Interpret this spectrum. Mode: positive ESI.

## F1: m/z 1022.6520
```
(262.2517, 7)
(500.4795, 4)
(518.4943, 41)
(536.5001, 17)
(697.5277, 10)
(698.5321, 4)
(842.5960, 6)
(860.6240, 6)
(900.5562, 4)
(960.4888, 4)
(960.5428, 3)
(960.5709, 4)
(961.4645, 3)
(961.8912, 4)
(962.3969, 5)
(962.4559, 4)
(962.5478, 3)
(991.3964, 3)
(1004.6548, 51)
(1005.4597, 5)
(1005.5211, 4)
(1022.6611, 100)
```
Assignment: Not annotated. tR 307 s.

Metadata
Organism: Homo sapiens
Material: plasma
Method: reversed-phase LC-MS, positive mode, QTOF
Clinical group: healthy control
Treatment: rest
Dataset: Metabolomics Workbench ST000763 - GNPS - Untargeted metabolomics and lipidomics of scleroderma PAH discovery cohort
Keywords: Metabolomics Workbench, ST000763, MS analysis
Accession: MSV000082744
